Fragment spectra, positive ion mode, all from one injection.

MsmsSpectrum(Title=1, Pepmass=136.0873, ChargeState="1+", data={54.034: (8, "C3H4N+ loss of C4H6N2"), 55.030: (7, "C2H3N2+ loss of C5H7N"), 55.042: 14, 56.050: (10, "C3H6N+ loss of C4H4N2"), 68.050: (22, "C4H6N+ loss of C3H4N2"), 69.045: (12, "C3H5N2+ loss of C4H5N"), 70.029: 5, 81.045: (6, "C4H5N2+ loss of C3H5N"), 83.061: (11, "C4H7N2+ loss of C3H3N"), 93.045: (14, "C5H5N2+ loss of C2H5N"), 94.053: (10, "C5H6N2+•"), 95.060: (69, "C5H7N2+ loss of C2H3N"), 96.056: (29, "C4H6N3+ loss of C3H4"), 96.068: 43, 97.040: 10, 97.076: (5, "C5H9N2+ loss of C2HN"), 108.068: 6, 109.076: (49, "C6H9N2+ loss of HCN"), 110.071: (11, "C5H8N3+ loss of C2H2"), 111.055: 55, 134.071: 12, 136.087: (100, "C7H10N3+ (precursor)")})
Annotation: The ion is C7H10N3+. tR 437 s.

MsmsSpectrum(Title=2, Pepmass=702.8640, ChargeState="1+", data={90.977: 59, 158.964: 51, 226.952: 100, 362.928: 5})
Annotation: Unassigned. tR 438 s.

MsmsSpectrum(Title=3, Pepmass=128.1185, ChargeState="1+", data={59.061: (18, "C2H7N2+ loss of C4H7N"), 60.045: 8, 70.065: (46, "C4H8N+ loss of C2H6N2"), 83.061: (6, "C4H7N2+ loss of C2H7N"), 85.076: (32, "C4H9N2+ loss of C2H5N"), 111.092: (100, "C6H11N2+ loss of NH3"), 112.095: 7, 128.119: (14, "C6H14N3+ (precursor)")})
Annotation: The ion is C6H14N3+. tR 438 s.
Possible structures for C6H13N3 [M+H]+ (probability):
  2-(2-methyl-4,5-dihydroimidazol-1-yl)ethanamine, CC1=NCCN1CCN: 0.10
  not listed: 0.90

MsmsSpectrum(Title=4, Pepmass=112.0871, ChargeState="1+", data={54.034: (14, "C3H4N+ loss of C2H6N2"), 68.050: (7, "C4H6N+ loss of CH4N2"), 69.045: (5, "C3H5N2+ loss of C2H5N"), 70.065: (41, "C4H8N+ loss of CH2N2"), 71.061: (15, "C3H7N2+ loss of C2H3N"), 83.061: (100, "C4H7N2+ loss of CH3N"), 85.076: (9, "C4H9N2+ loss of HCN"), 89.002: 13, 95.060: (21, "C5H7N2+ loss of NH3"), 96.081: 15, 98.007: 4, 110.072: 5, 112.087: (97, "C5H10N3+ (precursor)")})
Annotation: The ion is C5H10N3+. tR 439 s.

MsmsSpectrum(Title=5, Pepmass=115.0868, ChargeState="1+", data={55.055: (7, "C4H7+ loss of CH4N2O"), 56.050: (33, "C3H6N+ loss of C2H5NO"), 58.066: (8, "C3H8N+ loss of C2H3NO"), 59.037: 27, 59.061: (8, "C2H7N2+ loss of C3H4O"), 60.045: (11, "C2H6NO+ loss of C3H5N"), 67.029: (6, "C3H3N2+ loss of C2H8O"), 70.065: (29, "C4H8N+ loss of CH3NO"), 71.061: (8, "C3H7N2+ loss of C2H4O"), 72.081: (58, "C4H10N+ loss of HNCO"), 73.076: (100, "C3H9N2+ loss of C2H2O"), 74.060: (12, "C3H8NO+ loss of C2H3N"), 74.097: 16, 75.056: (6, "C2H7N2O+ loss of C3H4"), 84.064: 7, 97.076: (33, "C5H9N2+ loss of H2O"), 98.060: (10, "C5H8NO+ loss of NH3"), 98.071: 9, 98.096: 19, 115.087: (20, "C5H11N2O+ (precursor)")})
Annotation: Ion C5H11N2O+, likely [M+H]+ of C5H10N2O; structure open. tR 440 s.
Possible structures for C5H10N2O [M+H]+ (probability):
  N'-prop-1-en-2-ylacetohydrazide, C=C(C)NNC(C)=O: 0.08
  N'-[(E)-prop-1-enyl]acetohydrazide, CC=CNNC(C)=O: 0.06
  not listed: 0.86

MsmsSpectrum(Title=6, Pepmass=172.1156, ChargeState="1+", data={57.070: (100, "C4H9+"), 58.074: 5, 59.991: (35, "CH2NS+"), 92.037: 11, 100.112: (16, "C6H14N+ loss of C3H4S"), 116.053: (29, "C5H10NS+ loss of C4H8"), 128.144: (4, "C8H18N+ loss of CS"), 133.064: 11})
Annotation: Ion C9H18NS+, likely [M+H]+ of C9H17NS; structure open. Class: Isothiocyanates. tR 441 s.
Possible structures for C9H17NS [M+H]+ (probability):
  2-isothiocyanato-2,4,4-trimethylpentane, CC(C)(C)CC(C)(C)N=C=S: 0.11
  CC(C)CCCCCN=C=S (in silico): 0.05
  1-isothiocyanato-2,4,4-trimethylpentane, CC(CN=C=S)CC(C)(C)C: 0.05
  not listed: 0.79

MsmsSpectrum(Title=7, Pepmass=113.0711, ChargeState="1+", data={54.034: (15, "C3H4N+ loss of C2H5NO"), 56.050: (5, "C3H6N+ loss of C2H3NO"), 58.066: (4, "C3H8N+ loss of C2HNO"), 70.065: (29, "C4H8N+ loss of HNCO"), 71.061: (15, "C3H7N2+ loss of C2H2O"), 72.081: 7, 83.061: (100, "C4H7N2+ loss of CH2O"), 85.076: (6, "C4H9N2+ loss of CO"), 89.002: 4, 95.060: (23, "C5H7N2+ loss of H2O"), 96.081: 16, 97.076: 9, 113.071: (18, "C5H9N2O+ (precursor)")})
Annotation: Ion C5H9N2O+, likely [M+H]+ of C5H8N2O; structure open. tR 441 s.

MsmsSpectrum(Title=8, Pepmass=282.2792, ChargeState="1+", data={55.055: (5, "C4H7+"), 57.070: (9, "C4H9+"), 60.045: (9, "C2H6NO+"), 69.070: (16, "C5H9+"), 71.086: (12, "C5H11+"), 73.029: 8, 83.086: (15, "C6H11+"), 87.044: 7, 89.060: 23, 95.086: (7, "C7H11+"), 97.101: (7, "C7H13+"), 103.074: 4, 133.086: 11, 177.113: 6, 196.782: 5, 200.201: (40, "C12H26NO+ loss of C6H10"), 201.205: 7, 220.804: 5, 239.149: 9, 240.268: (10, "C16H34N+ loss of C2H2O"), 261.966: 4, 282.279: (100, "C18H36NO+ (precursor)")})
Annotation: The ion is C18H36NO+. tR 442 s.

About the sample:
Instrument: Q Exactive
Study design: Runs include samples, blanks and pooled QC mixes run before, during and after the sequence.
Dataset: Laboratory UC Berkeley Metabolomics
